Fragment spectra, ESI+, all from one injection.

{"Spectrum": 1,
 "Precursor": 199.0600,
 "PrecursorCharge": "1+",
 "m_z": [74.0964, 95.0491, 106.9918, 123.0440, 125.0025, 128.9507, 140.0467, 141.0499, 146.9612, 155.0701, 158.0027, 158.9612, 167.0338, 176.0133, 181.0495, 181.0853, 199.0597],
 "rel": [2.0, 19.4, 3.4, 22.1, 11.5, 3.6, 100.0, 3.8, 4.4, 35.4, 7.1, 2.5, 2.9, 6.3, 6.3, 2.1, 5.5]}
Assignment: Formula C9H10O5, ion [M+H]+. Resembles Syringic acid (Oc1c(OC)cc(C(=O)O)cc1OC) but not peak for peak; possibly an isomer. (Benzenoids / Benzene and substituted derivatives). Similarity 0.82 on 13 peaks. RT 3.7 min.
Annotated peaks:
m/z 95.0491 C6H7O+
m/z 123.0440 C7H7O2+ (loss of C2H4O3)
m/z 140.0467 C7H8O3+•
m/z 155.0701 C8H11O3+ (loss of CO2)
m/z 167.0338 C8H7O4+ (loss of CH4O)
m/z 181.0495 C9H9O4+ (loss of H2O)
m/z 199.0597 C9H11O5+ (precursor)

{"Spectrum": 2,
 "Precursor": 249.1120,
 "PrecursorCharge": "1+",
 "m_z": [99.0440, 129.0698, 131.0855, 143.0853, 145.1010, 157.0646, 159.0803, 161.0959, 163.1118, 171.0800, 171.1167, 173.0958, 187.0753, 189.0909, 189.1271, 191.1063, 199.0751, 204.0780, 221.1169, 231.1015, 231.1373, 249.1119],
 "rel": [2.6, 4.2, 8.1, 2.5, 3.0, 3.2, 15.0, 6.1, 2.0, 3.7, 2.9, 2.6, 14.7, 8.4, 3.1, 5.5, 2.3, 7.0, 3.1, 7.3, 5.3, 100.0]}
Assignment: Composition C14H17O4+; not identified further. Confidence 1.00. RT 3.7 min.
Annotated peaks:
m/z 99.0440 C5H7O2+
m/z 129.0698 C10H9+
m/z 131.0855 C10H11+
m/z 143.0853 C11H11+
m/z 145.1010 C11H13+
m/z 157.0646 C11H9O+ (loss of C3H8O3)
m/z 159.0803 C11H11O+ (loss of C3H6O3)
m/z 161.0959 C11H13O+ (loss of C3H4O3)
m/z 163.1118 C11H15O+ (loss of C3H2O3)
m/z 171.0800 C12H11O+ (loss of C2H6O3)
m/z 171.1167 C13H15+ (loss of CH2O4)
m/z 173.0958 C12H13O+ (loss of C2H4O3)
m/z 187.0753 C12H11O2+ (loss of C2H6O2)
m/z 189.0909 C12H13O2+ (loss of C2H4O2)
m/z 191.1063 C12H15O2+ (loss of C2H2O2)
m/z 199.0751 C13H11O2+ (loss of CH6O2)
m/z 204.0780 C12H12O3+•
m/z 221.1169 C13H17O3+ (loss of CO)
m/z 231.1015 C14H15O3+ (loss of H2O)
m/z 249.1119 C14H17O4+ (precursor)

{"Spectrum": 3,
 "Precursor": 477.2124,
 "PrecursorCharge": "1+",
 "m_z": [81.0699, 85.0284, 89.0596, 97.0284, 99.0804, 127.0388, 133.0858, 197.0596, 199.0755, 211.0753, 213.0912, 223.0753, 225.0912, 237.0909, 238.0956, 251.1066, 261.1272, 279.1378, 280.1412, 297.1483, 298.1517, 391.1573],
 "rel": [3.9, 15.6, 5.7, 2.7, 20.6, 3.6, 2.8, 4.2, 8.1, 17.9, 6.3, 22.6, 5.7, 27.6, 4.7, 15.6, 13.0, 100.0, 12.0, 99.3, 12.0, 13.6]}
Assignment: C25H33O9+; most likely C25H32O9 as [M+H]+. No structure assigned. Confidence 1.00. RT 3.7 min.
Annotated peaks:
m/z 85.0284 C4H5O2+
m/z 89.0596 C4H9O2+
m/z 99.0804 C6H11O+
m/z 197.0596 C13H9O2+
m/z 199.0755 C13H11O2+
m/z 211.0753 C14H11O2+
m/z 213.0912 C14H13O2+
m/z 223.0753 C15H11O2+
m/z 225.0912 C15H13O2+
m/z 237.0909 C16H13O2+
m/z 251.1066 C17H15O2+
m/z 261.1272 C19H17O+
m/z 279.1378 C19H19O2+
m/z 297.1483 C19H21O3+

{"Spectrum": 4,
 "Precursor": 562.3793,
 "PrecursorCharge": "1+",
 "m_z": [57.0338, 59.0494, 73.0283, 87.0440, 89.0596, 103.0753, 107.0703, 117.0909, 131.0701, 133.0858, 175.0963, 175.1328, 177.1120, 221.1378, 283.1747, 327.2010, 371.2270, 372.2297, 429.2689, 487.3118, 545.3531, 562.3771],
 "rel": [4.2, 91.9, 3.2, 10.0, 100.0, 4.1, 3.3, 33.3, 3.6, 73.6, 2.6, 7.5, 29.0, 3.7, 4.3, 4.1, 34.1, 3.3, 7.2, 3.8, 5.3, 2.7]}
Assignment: C25H56NO12+; most likely C25H52O12 as [M+NH4]+. No structure assigned. Likely class: Organooxygen compounds. Confidence 0.99. RT 3.7 min.
Possible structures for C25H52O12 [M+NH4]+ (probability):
CC(CO)OCC(C)OCC(C)OCCOCCOCCOCCOCCOCCOCCOCCO (in silico), p=13%
other, p=87%
Annotated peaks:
m/z 57.0338 C3H5O+
m/z 59.0494 C3H7O+
m/z 87.0440 C4H7O2+
m/z 89.0596 C4H9O2+
m/z 103.0753 C5H11O2+
m/z 117.0909 C6H13O2+
m/z 133.0858 C6H13O3+
m/z 175.1328 C9H19O3+
m/z 177.1120 C8H17O4+
m/z 283.1747 C12H27O7+
m/z 327.2010 C14H31O8+
m/z 371.2270 C16H35O9+
m/z 429.2689 C19H41O10+
m/z 545.3531 C25H53O12+ (loss of NH3)
m/z 562.3771 C25H56NO12+ (precursor)

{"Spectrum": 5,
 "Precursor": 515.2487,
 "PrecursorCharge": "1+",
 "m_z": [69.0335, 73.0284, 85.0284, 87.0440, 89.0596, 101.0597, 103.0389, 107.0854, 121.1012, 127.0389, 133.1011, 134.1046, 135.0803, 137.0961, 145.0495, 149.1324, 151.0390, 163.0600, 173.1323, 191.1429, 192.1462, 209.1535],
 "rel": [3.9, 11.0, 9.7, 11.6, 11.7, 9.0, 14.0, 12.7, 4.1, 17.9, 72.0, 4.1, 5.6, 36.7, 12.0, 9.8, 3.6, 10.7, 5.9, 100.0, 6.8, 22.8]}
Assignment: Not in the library, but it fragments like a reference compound (CC1=C(C=CC(C)OC2OC(CO)C(O)C(O)C2OC2OCC(O)(CO)C2O)C(C)(C)CC(=O)C1) offset by +12.0000 = +C. (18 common, 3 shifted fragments) Ion C25H39O11+, neutral C25H38O11. Treat the relationship as a lead only. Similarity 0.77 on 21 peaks. RT 3.7 min.
Annotated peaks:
m/z 85.0284 C4H5O2+
m/z 107.0854 C8H11+
m/z 121.1012 C9H13+
m/z 133.1011 C10H13+
m/z 135.0803 C9H11O+
m/z 137.0961 C9H13O+
m/z 145.0495 C6H9O4+
m/z 149.1324 C11H17+
m/z 173.1323 C13H17+
m/z 191.1429 C13H19O+
m/z 209.1535 C13H21O2+

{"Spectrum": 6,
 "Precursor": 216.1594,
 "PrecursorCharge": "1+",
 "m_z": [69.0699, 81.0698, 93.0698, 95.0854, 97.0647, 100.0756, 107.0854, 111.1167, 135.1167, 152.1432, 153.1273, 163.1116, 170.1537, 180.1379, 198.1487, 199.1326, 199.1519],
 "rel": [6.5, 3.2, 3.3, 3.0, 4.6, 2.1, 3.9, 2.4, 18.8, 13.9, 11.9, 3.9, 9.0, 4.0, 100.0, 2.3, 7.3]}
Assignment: C11H22NO3+; most likely C11H21NO3 as [M+H]+. No structure assigned. Confidence 0.99. RT 3.8 min.
Possible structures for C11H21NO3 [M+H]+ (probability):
11-amino-11-oxoundecanoic acid, NC(=O)CCCCCCCCCC(=O)O (in silico), p=19%
11-amino-2-oxoundecanoic acid, NCCCCCCCCCC(=O)C(=O)O, p=3%
other, p=78%
Annotated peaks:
m/z 69.0699 C5H9+
m/z 97.0647 C6H9O+
m/z 135.1167 C10H15+ (loss of CH7NO3)
m/z 152.1432 C10H18N+ (loss of CH2O2 + H2O)
m/z 153.1273 C10H17O+ (loss of CH5NO2)
m/z 170.1537 C10H20NO+ (loss of CH2O2)
m/z 198.1487 C11H20NO2+ (loss of H2O)

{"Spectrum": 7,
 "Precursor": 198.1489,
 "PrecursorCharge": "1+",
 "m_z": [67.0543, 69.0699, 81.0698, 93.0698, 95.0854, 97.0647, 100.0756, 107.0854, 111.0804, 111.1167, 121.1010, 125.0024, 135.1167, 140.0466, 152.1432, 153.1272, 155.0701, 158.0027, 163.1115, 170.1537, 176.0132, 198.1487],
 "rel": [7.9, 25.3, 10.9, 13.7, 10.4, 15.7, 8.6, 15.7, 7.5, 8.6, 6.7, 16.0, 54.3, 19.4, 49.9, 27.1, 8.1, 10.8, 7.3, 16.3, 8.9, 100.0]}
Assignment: Composition C11H20NO2+; not identified further. Confidence 0.98. RT 3.8 min.
Annotated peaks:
m/z 67.0543 C5H7+
m/z 69.0699 C5H9+
m/z 81.0698 C6H9+
m/z 93.0698 C7H9+
m/z 95.0854 C7H11+
m/z 97.0647 C6H9O+
m/z 100.0756 C5H10NO+ (loss of C6H10O)
m/z 107.0854 C8H11+ (loss of C3H9NO2)
m/z 111.0804 C7H11O+ (loss of C4H9NO)
m/z 111.1167 C8H15+ (loss of C3H5NO2)
m/z 121.1010 C9H13+ (loss of C2H7NO2)
m/z 135.1167 C10H15+ (loss of CH5NO2)
m/z 152.1432 C10H18N+ (loss of CH2O2)
m/z 153.1272 C10H17O+ (loss of CH3NO)
m/z 163.1115 C11H15O+ (loss of H2O + NH3)
m/z 170.1537 C10H20NO+ (loss of CO)
m/z 198.1487 C11H20NO2+ (precursor)

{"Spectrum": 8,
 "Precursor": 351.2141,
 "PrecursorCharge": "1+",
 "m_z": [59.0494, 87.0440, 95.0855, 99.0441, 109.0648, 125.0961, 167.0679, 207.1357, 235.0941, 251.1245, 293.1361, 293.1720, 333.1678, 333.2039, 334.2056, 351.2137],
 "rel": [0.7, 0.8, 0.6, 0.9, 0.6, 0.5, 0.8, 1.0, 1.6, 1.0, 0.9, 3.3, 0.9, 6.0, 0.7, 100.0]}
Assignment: C18H32NaO5+; most likely C18H32O5 as [M+Na]+. No structure assigned. Confidence 0.98. RT 3.8 min.
Annotated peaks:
m/z 59.0494 C3H7O+
m/z 87.0440 C4H7O2+
m/z 95.0855 C7H11+
m/z 99.0441 C5H7O2+
m/z 109.0648 C7H9O+
m/z 125.0961 C8H13O+
m/z 167.0679 C7H12NaO3+
m/z 207.1357 C11H20NaO2+
m/z 235.0941 C11H16NaO4+
m/z 251.1245 C12H20NaO4+
m/z 293.1361 C14H22NaO5+ (loss of C4H10)
m/z 293.1720 C15H26NaO4+ (loss of C3H6O)
m/z 333.2039 C18H30NaO4+ (loss of H2O)
m/z 351.2137 C18H32NaO5+ (precursor)

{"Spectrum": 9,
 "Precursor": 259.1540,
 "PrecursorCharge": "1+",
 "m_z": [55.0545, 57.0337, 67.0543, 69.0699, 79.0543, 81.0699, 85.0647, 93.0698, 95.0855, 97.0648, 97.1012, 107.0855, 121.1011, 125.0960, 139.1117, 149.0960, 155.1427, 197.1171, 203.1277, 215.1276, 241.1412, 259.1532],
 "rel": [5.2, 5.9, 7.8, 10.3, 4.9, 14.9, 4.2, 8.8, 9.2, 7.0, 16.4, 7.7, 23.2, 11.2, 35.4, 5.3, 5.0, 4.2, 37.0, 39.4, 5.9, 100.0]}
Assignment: Best ion formula, uncertain: C13H23O5+. Confidence 0.56. RT 3.8 min.
Annotated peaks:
m/z 55.0545 C4H7+
m/z 57.0337 C3H5O+
m/z 67.0543 C5H7+
m/z 69.0699 C5H9+
m/z 79.0543 C6H7+
m/z 81.0699 C6H9+
m/z 85.0647 C5H9O+
m/z 93.0698 C7H9+
m/z 95.0855 C7H11+
m/z 97.0648 C6H9O+
m/z 97.1012 C7H13+
m/z 107.0855 C8H11+
m/z 121.1011 C9H13+
m/z 125.0960 C8H13O+
m/z 139.1117 C9H15O+
m/z 149.0960 C10H13O+
m/z 155.1427 C10H19O+
m/z 197.1171 C11H17O3+ (loss of C2H6O2)
m/z 203.1277 C10H19O4+ (loss of C3H4O)
m/z 215.1276 C11H19O4+ (loss of C2H4O)
m/z 259.1532 C13H23O5+ (precursor)

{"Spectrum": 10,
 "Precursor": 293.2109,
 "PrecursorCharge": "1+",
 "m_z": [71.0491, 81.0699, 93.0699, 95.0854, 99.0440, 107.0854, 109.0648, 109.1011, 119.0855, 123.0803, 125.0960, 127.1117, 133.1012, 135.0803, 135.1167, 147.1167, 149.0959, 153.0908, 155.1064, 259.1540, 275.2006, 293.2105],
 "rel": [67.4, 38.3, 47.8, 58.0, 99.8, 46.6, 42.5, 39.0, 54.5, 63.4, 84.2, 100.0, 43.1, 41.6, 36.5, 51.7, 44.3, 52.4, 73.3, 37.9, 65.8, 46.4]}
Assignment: Composition C18H29O3+; not identified further. Confidence 1.00. RT 3.8 min.
Annotated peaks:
m/z 71.0491 C4H7O+
m/z 81.0699 C6H9+
m/z 93.0699 C7H9+
m/z 95.0854 C7H11+
m/z 99.0440 C5H7O2+
m/z 107.0854 C8H11+
m/z 109.0648 C7H9O+
m/z 109.1011 C8H13+
m/z 119.0855 C9H11+
m/z 123.0803 C8H11O+
m/z 125.0960 C8H13O+
m/z 127.1117 C8H15O+
m/z 133.1012 C10H13+
m/z 135.0803 C9H11O+
m/z 135.1167 C10H15+
m/z 147.1167 C11H15+
m/z 149.0959 C10H13O+
m/z 153.0908 C9H13O2+
m/z 155.1064 C9H15O2+
m/z 275.2006 C18H27O2+ (loss of H2O)
m/z 293.2105 C18H29O3+ (precursor)

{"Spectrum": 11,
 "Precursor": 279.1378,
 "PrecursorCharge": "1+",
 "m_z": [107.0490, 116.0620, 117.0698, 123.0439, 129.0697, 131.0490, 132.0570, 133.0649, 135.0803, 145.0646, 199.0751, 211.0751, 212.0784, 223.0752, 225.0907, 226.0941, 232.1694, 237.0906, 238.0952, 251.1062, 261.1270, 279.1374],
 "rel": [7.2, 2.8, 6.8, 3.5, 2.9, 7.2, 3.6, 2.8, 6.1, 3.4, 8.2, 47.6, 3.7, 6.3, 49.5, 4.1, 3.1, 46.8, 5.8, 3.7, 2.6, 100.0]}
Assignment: Composition C19H19O2+; not identified further. Confidence 0.99. RT 3.8 min.
Annotated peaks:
m/z 107.0490 C7H7O+
m/z 117.0698 C9H9+
m/z 123.0439 C7H7O2+
m/z 129.0697 C10H9+
m/z 131.0490 C9H7O+
m/z 133.0649 C9H9O+
m/z 135.0803 C9H11O+
m/z 145.0646 C10H9O+
m/z 199.0751 C13H11O2+ (loss of C6H8)
m/z 211.0751 C14H11O2+ (loss of C5H8)
m/z 223.0752 C15H11O2+ (loss of C4H8)
m/z 225.0907 C15H13O2+ (loss of C4H6)
m/z 237.0906 C16H13O2+ (loss of C3H6)
m/z 251.1062 C17H15O2+ (loss of C2H4)
m/z 261.1270 C19H17O+ (loss of H2O)
m/z 279.1374 C19H19O2+ (precursor)

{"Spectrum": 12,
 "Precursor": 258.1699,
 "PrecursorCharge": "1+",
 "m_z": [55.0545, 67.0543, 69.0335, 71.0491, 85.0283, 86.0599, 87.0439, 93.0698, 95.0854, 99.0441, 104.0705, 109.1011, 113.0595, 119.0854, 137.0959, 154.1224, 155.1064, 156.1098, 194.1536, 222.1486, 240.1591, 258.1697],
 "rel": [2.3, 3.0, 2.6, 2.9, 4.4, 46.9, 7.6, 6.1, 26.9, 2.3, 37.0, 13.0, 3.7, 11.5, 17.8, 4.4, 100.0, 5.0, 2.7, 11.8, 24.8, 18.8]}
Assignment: C13H24NO4+; most likely C13H23NO4 as [M+H]+. No structure assigned. Confidence 0.89. RT 3.9 min.
Annotated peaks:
m/z 85.0283 C4H5O2+
m/z 86.0599 C4H8NO+
m/z 87.0439 C4H7O2+
m/z 93.0698 C7H9+
m/z 95.0854 C7H11+
m/z 104.0705 C4H10NO2+
m/z 109.1011 C8H13+
m/z 119.0854 C9H11+
m/z 137.0959 C9H13O+
m/z 154.1224 C9H16NO+
m/z 155.1064 C9H15O2+
m/z 222.1486 C13H20NO2+ (loss of 2 H2O)
m/z 240.1591 C13H22NO3+ (loss of H2O)
m/z 258.1697 C13H24NO4+ (precursor)

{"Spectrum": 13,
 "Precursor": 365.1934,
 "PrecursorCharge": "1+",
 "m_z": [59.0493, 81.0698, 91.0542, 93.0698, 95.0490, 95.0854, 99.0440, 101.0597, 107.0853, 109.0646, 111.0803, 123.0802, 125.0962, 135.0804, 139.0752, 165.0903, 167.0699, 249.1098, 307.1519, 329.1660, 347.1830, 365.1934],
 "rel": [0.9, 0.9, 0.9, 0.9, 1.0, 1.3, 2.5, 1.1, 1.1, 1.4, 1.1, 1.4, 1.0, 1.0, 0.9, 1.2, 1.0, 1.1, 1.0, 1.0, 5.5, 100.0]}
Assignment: Composition C18H30NaO6+; not identified further. Confidence 0.90. RT 3.9 min.
Annotated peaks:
m/z 59.0493 C3H7O+
m/z 81.0698 C6H9+
m/z 91.0542 C7H7+
m/z 93.0698 C7H9+
m/z 95.0490 C6H7O+
m/z 95.0854 C7H11+
m/z 99.0440 C5H7O2+
m/z 101.0597 C5H9O2+
m/z 107.0853 C8H11+
m/z 109.0646 C7H9O+
m/z 111.0803 C7H11O+
m/z 123.0802 C8H11O+
m/z 125.0962 C8H13O+
m/z 135.0804 C9H11O+
m/z 139.0752 C8H11O2+
m/z 165.0903 C10H13O2+
m/z 167.0699 C9H11O3+
m/z 249.1098 C12H18NaO4+
m/z 307.1519 C15H24NaO5+ (loss of C3H6O)
m/z 347.1830 C18H28NaO5+ (loss of H2O)
m/z 365.1934 C18H30NaO6+ (precursor)

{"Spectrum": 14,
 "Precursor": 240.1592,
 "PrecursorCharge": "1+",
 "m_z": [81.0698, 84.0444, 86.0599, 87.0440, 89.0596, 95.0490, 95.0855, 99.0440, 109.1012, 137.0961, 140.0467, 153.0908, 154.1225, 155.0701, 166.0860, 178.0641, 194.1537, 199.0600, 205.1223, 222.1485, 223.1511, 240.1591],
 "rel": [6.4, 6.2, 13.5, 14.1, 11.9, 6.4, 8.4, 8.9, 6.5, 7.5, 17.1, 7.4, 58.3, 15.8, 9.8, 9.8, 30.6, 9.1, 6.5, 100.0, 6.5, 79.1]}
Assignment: Composition C13H22NO3+; not identified further. Confidence 1.00. RT 3.9 min.
Annotated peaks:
m/z 81.0698 C6H9+
m/z 84.0444 C4H6NO+
m/z 86.0599 C4H8NO+
m/z 87.0440 C4H7O2+
m/z 95.0490 C6H7O+
m/z 95.0855 C7H11+
m/z 99.0440 C5H7O2+
m/z 109.1012 C8H13+
m/z 137.0961 C9H13O+
m/z 140.0467 C7H8O3+•
m/z 153.0908 C9H13O2+ (loss of C4H9NO)
m/z 154.1225 C9H16NO+ (loss of C4H6O2)
m/z 155.0701 C8H11O3+ (loss of C5H11N)
m/z 166.0860 C9H12NO2+ (loss of C4H10O)
m/z 194.1537 C12H20NO+ (loss of CH2O2)
m/z 205.1223 C13H17O2+ (loss of H2O + NH3)
m/z 222.1485 C13H20NO2+ (loss of H2O)
m/z 240.1591 C13H22NO3+ (precursor)

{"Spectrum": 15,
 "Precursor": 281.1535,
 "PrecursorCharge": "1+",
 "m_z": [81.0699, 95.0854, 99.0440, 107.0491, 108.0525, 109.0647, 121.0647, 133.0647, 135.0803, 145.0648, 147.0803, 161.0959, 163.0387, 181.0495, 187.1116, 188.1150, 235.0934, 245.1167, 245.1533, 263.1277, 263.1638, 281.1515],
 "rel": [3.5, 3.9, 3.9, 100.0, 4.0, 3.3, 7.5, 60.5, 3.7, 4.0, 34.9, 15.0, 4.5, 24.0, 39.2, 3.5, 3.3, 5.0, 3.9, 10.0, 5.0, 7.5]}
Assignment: Composition C19H21O2+; not identified further. Confidence 0.98. RT 3.9 min.
Annotated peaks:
m/z 107.0491 C7H7O+
m/z 121.0647 C8H9O+
m/z 133.0647 C9H9O+
m/z 147.0803 C10H11O+
m/z 161.0959 C11H13O+
m/z 187.1116 C13H15O+ (loss of C6H6O)
m/z 281.1515 C19H21O2+ (precursor)

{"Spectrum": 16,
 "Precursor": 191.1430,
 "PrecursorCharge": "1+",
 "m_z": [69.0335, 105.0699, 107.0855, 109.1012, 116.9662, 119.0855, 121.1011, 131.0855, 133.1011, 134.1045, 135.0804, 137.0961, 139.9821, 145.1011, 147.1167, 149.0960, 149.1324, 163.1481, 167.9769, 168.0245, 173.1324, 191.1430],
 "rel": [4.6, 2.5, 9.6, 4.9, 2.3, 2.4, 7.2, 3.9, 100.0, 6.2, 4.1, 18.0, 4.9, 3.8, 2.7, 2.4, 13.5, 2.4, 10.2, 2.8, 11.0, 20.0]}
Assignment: Composition C13H19O+; not identified further. Confidence 1.00. RT 4.0 min.
Possible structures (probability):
CC1=CC(=O)CC(C)(C)C1C=CC(C)O as [M+H-H2O]+, p=4%
4-(2,6,6-Trimethylcyclohexa-1,3-dienyl)but-3-en-2-one, CC(=O)C=CC1=C(C)C=CCC1(C)C as [M+H]+, p=4%
CC(=O)C=CC1C(C)=CCC(O)C1(C)C as [M+H-H2O]+, p=4%
Megastigmatrienone, C=CC=CC1C(C)=CC(=O)CC1(C)C as [M+H]+, p=3%
other, p=85%
Annotated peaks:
m/z 69.0335 C4H5O+
m/z 107.0855 C8H11+ (loss of C5H8O)
m/z 109.1012 C8H13+ (loss of C5H6O)
m/z 121.1011 C9H13+ (loss of C4H6O)
m/z 133.1011 C10H13+ (loss of C3H6O)
m/z 135.0804 C9H11O+ (loss of C4H8)
m/z 137.0961 C9H13O+ (loss of C4H6)
m/z 149.1324 C11H17+ (loss of C2H2O)
m/z 173.1324 C13H17+ (loss of H2O)
m/z 191.1430 C13H19O+ (precursor)

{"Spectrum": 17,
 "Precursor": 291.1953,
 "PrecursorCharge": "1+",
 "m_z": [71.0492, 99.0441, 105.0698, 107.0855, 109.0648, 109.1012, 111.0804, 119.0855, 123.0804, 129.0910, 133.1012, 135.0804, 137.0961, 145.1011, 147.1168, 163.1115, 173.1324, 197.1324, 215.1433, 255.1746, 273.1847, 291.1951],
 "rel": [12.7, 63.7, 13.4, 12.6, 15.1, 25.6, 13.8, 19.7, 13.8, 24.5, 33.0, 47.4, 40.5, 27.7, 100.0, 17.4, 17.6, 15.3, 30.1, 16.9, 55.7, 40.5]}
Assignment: Composition C18H27O3+; not identified further. Confidence 1.00. RT 4.0 min.
Annotated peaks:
m/z 71.0492 C4H7O+
m/z 99.0441 C5H7O2+
m/z 105.0698 C8H9+
m/z 107.0855 C8H11+
m/z 109.0648 C7H9O+
m/z 109.1012 C8H13+
m/z 111.0804 C7H11O+
m/z 119.0855 C9H11+
m/z 123.0804 C8H11O+
m/z 129.0910 C7H13O2+
m/z 133.1012 C10H13+
m/z 135.0804 C9H11O+
m/z 137.0961 C9H13O+
m/z 145.1011 C11H13+
m/z 147.1168 C11H15+
m/z 163.1115 C11H15O+
m/z 173.1324 C13H17+
m/z 197.1324 C15H17+ (loss of C3H10O3)
m/z 215.1433 C15H19O+ (loss of C3H8O2)
m/z 255.1746 C18H23O+ (loss of 2 H2O)
m/z 273.1847 C18H25O2+ (loss of H2O)
m/z 291.1951 C18H27O3+ (precursor)

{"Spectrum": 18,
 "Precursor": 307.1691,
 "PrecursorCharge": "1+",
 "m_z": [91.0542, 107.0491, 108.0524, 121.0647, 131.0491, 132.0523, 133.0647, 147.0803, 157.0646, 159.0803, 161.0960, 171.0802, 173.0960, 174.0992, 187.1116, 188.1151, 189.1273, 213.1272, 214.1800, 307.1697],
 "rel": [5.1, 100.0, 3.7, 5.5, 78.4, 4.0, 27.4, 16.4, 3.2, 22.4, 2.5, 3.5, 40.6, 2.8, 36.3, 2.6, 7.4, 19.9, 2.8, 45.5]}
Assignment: Composition C21H23O2+; not identified further. Confidence 0.98. RT 4.0 min.
Annotated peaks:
m/z 91.0542 C7H7+
m/z 107.0491 C7H7O+
m/z 121.0647 C8H9O+
m/z 131.0491 C9H7O+
m/z 133.0647 C9H9O+
m/z 147.0803 C10H11O+
m/z 159.0803 C11H11O+
m/z 173.0960 C12H13O+
m/z 187.1116 C13H15O+
m/z 189.1273 C13H17O+
m/z 213.1272 C15H17O+ (loss of C6H6O)
m/z 307.1697 C21H23O2+ (precursor)

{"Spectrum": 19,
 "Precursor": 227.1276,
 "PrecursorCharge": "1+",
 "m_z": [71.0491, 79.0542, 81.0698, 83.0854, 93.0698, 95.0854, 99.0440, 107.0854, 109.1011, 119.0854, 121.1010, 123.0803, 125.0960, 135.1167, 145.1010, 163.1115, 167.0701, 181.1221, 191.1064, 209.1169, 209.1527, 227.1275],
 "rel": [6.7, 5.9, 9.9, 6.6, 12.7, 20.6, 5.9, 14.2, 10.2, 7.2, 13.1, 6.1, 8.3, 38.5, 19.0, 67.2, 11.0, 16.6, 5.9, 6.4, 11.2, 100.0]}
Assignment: Composition C12H19O4+; not identified further. Confidence 1.00. RT 4.1 min.
Annotated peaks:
m/z 71.0491 C4H7O+
m/z 79.0542 C6H7+
m/z 81.0698 C6H9+
m/z 83.0854 C6H11+
m/z 93.0698 C7H9+
m/z 95.0854 C7H11+
m/z 99.0440 C5H7O2+
m/z 107.0854 C8H11+
m/z 109.1011 C8H13+
m/z 119.0854 C9H11+
m/z 121.1010 C9H13+
m/z 123.0803 C8H11O+
m/z 125.0960 C8H13O+
m/z 135.1167 C10H15+ (loss of C2H4O4)
m/z 145.1010 C11H13+ (loss of CH6O4)
m/z 163.1115 C11H15O+ (loss of CH2O2 + H2O)
m/z 167.0701 C9H11O3+ (loss of C3H8O)
m/z 181.1221 C11H17O2+ (loss of CH2O2)
m/z 191.1064 C12H15O2+ (loss of 2 H2O)
m/z 209.1169 C12H17O3+ (loss of H2O)
m/z 227.1275 C12H19O4+ (precursor)

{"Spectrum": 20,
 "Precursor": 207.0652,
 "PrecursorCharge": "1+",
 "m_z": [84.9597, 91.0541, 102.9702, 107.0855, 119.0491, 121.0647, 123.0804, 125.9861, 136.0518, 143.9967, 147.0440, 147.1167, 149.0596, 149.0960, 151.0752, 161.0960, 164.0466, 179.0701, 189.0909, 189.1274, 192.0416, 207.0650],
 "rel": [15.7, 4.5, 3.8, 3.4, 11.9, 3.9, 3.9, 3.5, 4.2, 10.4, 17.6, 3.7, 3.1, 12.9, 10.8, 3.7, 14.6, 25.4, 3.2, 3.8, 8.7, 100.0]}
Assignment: C11H11O4+; most likely C11H10O4 as [M+H]+. No structure assigned. Confidence 0.95. RT 4.1 min.
Annotated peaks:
m/z 91.0541 C7H7+
m/z 107.0855 C8H11+ (loss of C3O4)
m/z 119.0491 C8H7O+ (loss of C3H4O3)
m/z 121.0647 C8H9O+ (loss of C3H2O3)
m/z 123.0804 C8H11O+ (loss of C3O3)
m/z 136.0518 C8H8O2+•
m/z 147.0440 C9H7O2+ (loss of C2H4O2)
m/z 149.0596 C9H9O2+ (loss of C2H2O2)
m/z 151.0752 C9H11O2+ (loss of C2O2)
m/z 164.0466 C9H8O3+•
m/z 179.0701 C10H11O3+ (loss of CO)
m/z 192.0416 C10H8O4+•
m/z 207.0650 C11H11O4+ (precursor)

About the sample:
Source given for the study: built environment
MS platform: Q Exactive
Sample metadata: setting: office building; extract: 50% ethanol; material: metal surface swab; surface location: building_door_handle; method: C18 positive ESI Q Exactive Plus
Study: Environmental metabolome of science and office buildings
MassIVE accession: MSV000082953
